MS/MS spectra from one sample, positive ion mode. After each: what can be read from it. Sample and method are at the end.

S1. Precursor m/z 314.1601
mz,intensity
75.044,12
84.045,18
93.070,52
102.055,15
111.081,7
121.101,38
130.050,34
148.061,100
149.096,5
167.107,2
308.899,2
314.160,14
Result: [M+H]+ of C15H23NO6; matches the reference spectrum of C(C=C(C)CCC=C(C)C(=O)O)NC(CCC(=O)O)C(=O)O. Eluted at 0.5 min.
Peaks:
  314.160: C15H24NO6+ (precursor)
  167.107: C10H15O2+ (loss of C5H9NO4)
  149.096: C10H13O+ (loss of C5H11NO5)
  148.061: C5H10NO4+ (loss of C10H14O2)
  130.050: C5H8NO3+ (loss of C10H16O3)
  121.101: C9H13+ (loss of C6H11NO6)
  111.081: C7H11O+
  102.055: C4H8NO2+
  93.070: C7H9+
  84.045: C4H6NO+
  75.044: C3H7O2+

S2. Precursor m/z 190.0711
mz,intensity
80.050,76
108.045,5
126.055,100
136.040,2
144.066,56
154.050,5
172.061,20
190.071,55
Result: Ion C7H12NO5+, likely [M+H]+ of C7H11NO5; structure open. Eluted at 0.6 min.
Chance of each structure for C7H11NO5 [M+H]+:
  3-(carboxymethyl)-4-hydroxypyrrolidine-2-carboxylic acid, O=C(O)CC1C(O)CNC1C(=O)O, p=32%
  1,3,4-trihydroxy-5-iminocyclohexane-1-carboxylic acid, N=C1CC(O)(C(=O)O)CC(O)C1O, p=18%
  O=C(O)C1C(O)C(O)C(O)C2NC21, p=7%
  O=C(O)C1CCC(O)C(C(=O)O)N1 (in silico), p=4%
  none of these, p=39%
Peaks:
  190.071: C7H12NO5+ (precursor)
  172.061: C7H10NO4+ (loss of H2O)
  154.050: C7H8NO3+ (loss of 2 H2O)
  144.066: C6H10NO3+ (loss of CH2O2)
  126.055: C6H8NO2+ (loss of CH2O2 + H2O)
  108.045: C6H6NO+ (loss of CH6O4)
  80.050: C5H6N+ (loss of C2H6O5)

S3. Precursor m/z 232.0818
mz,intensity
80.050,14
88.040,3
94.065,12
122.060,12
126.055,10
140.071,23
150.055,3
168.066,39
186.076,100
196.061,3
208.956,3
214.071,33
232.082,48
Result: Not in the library, but it fragments like a known compound (O=C(O)CCCC(NC(CO)C(=O)O)C(=O)O) offset by -18.0106 = -H2O. 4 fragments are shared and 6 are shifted. Ion formula C9H14NO6+. Suggests water lost: an anhydro form, or an in-source dehydration ion of the same compound. Treat the relationship as a lead only. Eluted at 0.6 min.
Peaks:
  232.082: C9H14NO6+ (precursor)
  214.071: C9H12NO5+ (loss of H2O)
  196.061: C9H10NO4+ (loss of 2 H2O)
  186.076: C8H12NO4+ (loss of CH2O2)
  168.066: C8H10NO3+ (loss of CH2O2 + H2O)
  150.055: C8H8NO2+ (loss of CH6O4)
  140.071: C7H10NO2+ (loss of C2H4O4)
  126.055: C6H8NO2+ (loss of C3H6O4)
  122.060: C7H8NO+ (loss of C2H6O5)
  94.065: C6H8N+ (loss of C3H6O6)
  88.040: C3H6NO2+ (loss of C6H8O4)
  80.050: C5H6N+ (loss of C4H8O6)

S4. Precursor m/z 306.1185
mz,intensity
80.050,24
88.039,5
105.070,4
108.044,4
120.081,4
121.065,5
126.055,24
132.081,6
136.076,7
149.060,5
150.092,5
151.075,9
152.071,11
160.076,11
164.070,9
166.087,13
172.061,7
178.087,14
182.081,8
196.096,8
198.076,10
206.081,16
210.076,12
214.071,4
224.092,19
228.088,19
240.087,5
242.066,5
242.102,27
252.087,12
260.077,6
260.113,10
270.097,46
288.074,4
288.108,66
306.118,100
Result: Composition C12H20NO8+; not identified further. Likely class: Carboxylic acids and derivatives. Eluted at 0.6 min.
Peaks:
  306.118: C12H20NO8+ (precursor)
  288.108: C12H18NO7+ (loss of H2O)
  270.097: C12H16NO6+ (loss of 2 H2O)
  260.113: C11H18NO6+ (loss of CH2O2)
  260.077: C10H14NO7+ (loss of C2H6O)
  252.087: C12H14NO5+ (loss of 3 H2O)
  242.102: C11H16NO5+ (loss of CH2O2 + H2O)
  242.066: C10H12NO6+ (loss of C2H8O2)
  240.087: C11H14NO5+ (loss of CH6O3)
  228.088: C10H14NO5+ (loss of C2H6O3)
  224.092: C11H14NO4+ (loss of CH6O4)
  214.071: C9H12NO5+ (loss of C3H8O3)
  210.076: C10H12NO4+ (loss of C2H8O4)
  206.081: C11H12NO3+ (loss of CH8O5)
  198.076: C9H12NO4+ (loss of C3H8O4)
  196.096: C10H14NO3+ (loss of C2H6O5)
  182.081: C9H12NO3+ (loss of C3H8O5)
  178.087: C10H12NO2+ (loss of C2H8O6)
  172.061: C7H10NO4+ (loss of C5H10O4)
  166.087: C9H12NO2+ (loss of C3H8O6)
  164.070: C9H10NO2+ (loss of C3H10O6)
  160.076: C10H10NO+ (loss of C2H10O7)
  152.071: C8H10NO2+ (loss of C4H10O6)
  151.075: C9H11O2+ (loss of C3H9NO6)
  150.092: C9H12NO+ (loss of C3H8O7)
  149.060: C9H9O2+ (loss of C3H11NO6)
  136.076: C8H10NO+ (loss of C4H10O7)
  132.081: C9H10N+ (loss of C3H10O8)
  126.055: C6H8NO2+ (loss of C6H12O6)
  121.065: C8H9O+ (loss of C4H11NO7)
  120.081: C8H10N+ (loss of C4H10O8)
  108.044: C6H6NO+ (loss of C6H14O7)
  105.070: C8H9+
  88.039: C3H6NO2+
  80.050: C5H6N+

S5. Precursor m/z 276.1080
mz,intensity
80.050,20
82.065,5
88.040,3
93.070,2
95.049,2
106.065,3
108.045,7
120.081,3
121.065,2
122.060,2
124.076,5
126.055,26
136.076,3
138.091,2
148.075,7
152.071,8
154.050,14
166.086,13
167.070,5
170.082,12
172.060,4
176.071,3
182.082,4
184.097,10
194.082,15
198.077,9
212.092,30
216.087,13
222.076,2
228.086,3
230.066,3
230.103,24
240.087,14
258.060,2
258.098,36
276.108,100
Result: Composition C11H18NO7+; not identified further. Likely class: Carboxylic acids and derivatives. Eluted at 0.7 min.
Peaks:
  276.108: C11H18NO7+ (precursor)
  258.098: C11H16NO6+ (loss of H2O)
  240.087: C11H14NO5+ (loss of 2 H2O)
  230.103: C10H16NO5+ (loss of CH2O2)
  230.066: C9H12NO6+ (loss of C2H6O)
  228.086: C10H14NO5+ (loss of CH4O2)
  222.076: C11H12NO4+ (loss of 3 H2O)
  216.087: C9H14NO5+ (loss of C2H4O2)
  212.092: C10H14NO4+ (loss of CH2O2 + H2O)
  198.077: C9H12NO4+ (loss of C2H6O3)
  194.082: C10H12NO3+ (loss of CH6O4)
  184.097: C9H14NO3+ (loss of C2H4O4)
  182.082: C9H12NO3+ (loss of C2H6O4)
  176.071: C10H10NO2+ (loss of CH8O5)
  172.060: C7H10NO4+ (loss of C4H8O3)
  170.082: C8H12NO3+ (loss of C3H6O4)
  167.070: C9H11O3+ (loss of C2H7NO4)
  166.086: C9H12NO2+ (loss of C2H6O5)
  154.050: C7H8NO3+ (loss of C4H10O4)
  152.071: C8H10NO2+ (loss of C3H8O5)
  148.075: C9H10NO+ (loss of C2H8O6)
  138.091: C8H12NO+ (loss of C3H6O6)
  136.076: C8H10NO+ (loss of C3H8O6)
  126.055: C6H8NO2+ (loss of C5H10O5)
  124.076: C7H10NO+ (loss of C4H8O6)
  122.060: C7H8NO+ (loss of C4H10O6)
  121.065: C8H9O+ (loss of C3H9NO6)
  120.081: C8H10N+ (loss of C3H8O7)
  108.045: C6H6NO+ (loss of C5H12O6)
  106.065: C7H8N+ (loss of C4H10O7)
  95.049: C6H7O+ (loss of C5H11NO6)
  93.070: C7H9+ (loss of C4H9NO7)
  88.040: C3H6NO2+ (loss of C8H12O5)
  82.065: C5H8N+ (loss of C6H10O7)
  80.050: C5H6N+ (loss of C6H12O7)

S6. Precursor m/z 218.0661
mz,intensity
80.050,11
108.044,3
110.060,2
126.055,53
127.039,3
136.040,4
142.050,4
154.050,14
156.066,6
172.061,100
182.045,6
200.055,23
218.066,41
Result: Ion C8H12NO6+, likely [M+H]+ of C8H11NO6; structure open. Likely class: Carboxylic acids and derivatives. Eluted at 0.7 min.
Chance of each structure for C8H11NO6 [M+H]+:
  3-(carboxymethyl)pyrrolidine-2,4-dicarboxylic acid, O=C(O)CC1C(C(=O)O)CNC1C(=O)O, p=19%
  4-aminocyclopentane-1,2,4-tricarboxylic acid, NC1(C(=O)O)CC(C(=O)O)C(C(=O)O)C1, p=12%
  piperidine-2,4,6-tricarboxylic acid, O=C(O)C1CC(C(=O)O)NC(C(=O)O)C1, p=9%
  piperidine-2,3,5-tricarboxylic acid, O=C(O)C1CNC(C(=O)O)C(C(=O)O)C1, p=6%
  none of these, p=54%
Peaks:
  218.066: C8H12NO6+ (precursor)
  200.055: C8H10NO5+ (loss of H2O)
  182.045: C8H8NO4+ (loss of 2 H2O)
  172.061: C7H10NO4+ (loss of CH2O2)
  156.066: C7H10NO3+ (loss of CH2O3)
  154.050: C7H8NO3+ (loss of CH2O2 + H2O)
  126.055: C6H8NO2+ (loss of C2H4O4)
  80.050: C5H6N+ (loss of C3H6O6)

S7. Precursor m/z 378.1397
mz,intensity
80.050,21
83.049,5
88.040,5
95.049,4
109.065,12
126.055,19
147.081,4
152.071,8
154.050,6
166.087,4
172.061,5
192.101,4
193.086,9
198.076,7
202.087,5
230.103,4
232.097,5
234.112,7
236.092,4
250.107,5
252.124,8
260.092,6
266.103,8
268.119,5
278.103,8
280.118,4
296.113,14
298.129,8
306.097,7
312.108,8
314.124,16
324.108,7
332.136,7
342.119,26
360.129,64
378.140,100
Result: Composition C15H24NO10+; not identified further. Eluted at 0.7 min.
Peaks:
  378.140: C15H24NO10+ (precursor)
  360.129: C15H22NO9+ (loss of H2O)
  342.119: C15H20NO8+ (loss of 2 H2O)
  324.108: C15H18NO7+ (loss of 3 H2O)
  314.124: C14H20NO7+ (loss of CH2O2 + H2O)
  312.108: C14H18NO7+ (loss of CH6O3)
  306.097: C15H16NO6+ (loss of H8O4)
  298.129: C14H20NO6+ (loss of CH4O4)
  296.113: C14H18NO6+ (loss of CH6O4)
  280.118: C14H18NO5+ (loss of CH6O5)
  278.103: C14H16NO5+ (loss of CH8O5)
  268.119: C13H18NO5+ (loss of C2H6O5)
  266.103: C13H16NO5+ (loss of C2H8O5)
  260.092: C14H14NO4+ (loss of CH10O6)
  252.124: C13H18NO4+ (loss of C2H6O6)
  250.107: C13H16NO4+ (loss of C2H8O6)
  236.092: C12H14NO4+ (loss of C3H10O6)
  234.112: C13H16NO3+ (loss of C2H8O7)
  232.097: C13H14NO3+ (loss of C2H10O7)
  230.103: C10H16NO5+ (loss of C5H8O5)
  202.087: C12H12NO2+ (loss of C3H12O8)
  198.076: C9H12NO4+ (loss of C6H12O6)
  193.086: C11H13O3+ (loss of C4H11NO7)
  192.101: C11H14NO2+ (loss of C4H10O8)
  172.061: C7H10NO4+
  166.087: C9H12NO2+
  154.050: C7H8NO3+
  152.071: C8H10NO2+
  147.081: C10H11O+
  126.055: C6H8NO2+
  109.065: C7H9O+
  95.049: C6H7O+
  88.040: C3H6NO2+
  83.049: C5H7O+
  80.050: C5H6N+

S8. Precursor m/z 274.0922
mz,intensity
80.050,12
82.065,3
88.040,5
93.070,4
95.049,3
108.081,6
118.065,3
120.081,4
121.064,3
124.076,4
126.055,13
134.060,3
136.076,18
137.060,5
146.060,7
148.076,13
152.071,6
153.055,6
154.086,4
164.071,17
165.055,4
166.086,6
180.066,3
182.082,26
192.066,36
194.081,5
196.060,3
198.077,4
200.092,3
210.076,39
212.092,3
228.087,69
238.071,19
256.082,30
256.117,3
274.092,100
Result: Ion C11H16NO7+, likely [M+H]+ of C11H15NO7; structure open. Likely class: Carboxylic acids and derivatives. Eluted at 0.7 min.
Peaks:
  274.092: C11H16NO7+ (precursor)
  256.082: C11H14NO6+ (loss of H2O)
  238.071: C11H12NO5+ (loss of 2 H2O)
  228.087: C10H14NO5+ (loss of CH2O2)
  210.076: C10H12NO4+ (loss of CH2O2 + H2O)
  198.077: C9H12NO4+ (loss of C2H4O3)
  196.060: C9H10NO4+ (loss of C2H6O3)
  194.081: C10H12NO3+ (loss of CH4O4)
  192.066: C10H10NO3+ (loss of CH6O4)
  182.082: C9H12NO3+ (loss of C2H4O4)
  180.066: C9H10NO3+ (loss of C2H6O4)
  166.086: C9H12NO2+ (loss of C2H4O5)
  165.055: C9H9O3+ (loss of C2H7NO4)
  164.071: C9H10NO2+ (loss of C2H6O5)
  154.086: C8H12NO2+ (loss of C3H4O5)
  153.055: C8H9O3+ (loss of C3H7NO4)
  152.071: C8H10NO2+ (loss of C3H6O5)
  148.076: C9H10NO+ (loss of C2H6O6)
  146.060: C9H8NO+ (loss of C2H8O6)
  137.060: C8H9O2+ (loss of C3H7NO5)
  136.076: C8H10NO+ (loss of C3H6O6)
  134.060: C8H8NO+ (loss of C3H8O6)
  126.055: C6H8NO2+ (loss of C5H8O5)
  124.076: C7H10NO+ (loss of C4H6O6)
  121.064: C8H9O+ (loss of C3H7NO6)
  120.081: C8H10N+ (loss of C3H6O7)
  118.065: C8H8N+ (loss of C3H8O7)
  108.081: C7H10N+ (loss of C4H6O7)
  95.049: C6H7O+ (loss of C5H9NO6)
  93.070: C7H9+ (loss of C4H7NO7)
  88.040: C3H6NO2+ (loss of C8H10O5)
  80.050: C5H6N+ (loss of C6H10O7)

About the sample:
Acquired on: Q Exactive
Run type: standard
Method: Q Exactive
Material: dainic acid A
Dataset: 220420 EcoHABMBARI0421 EnvMetabOrbi
Accession: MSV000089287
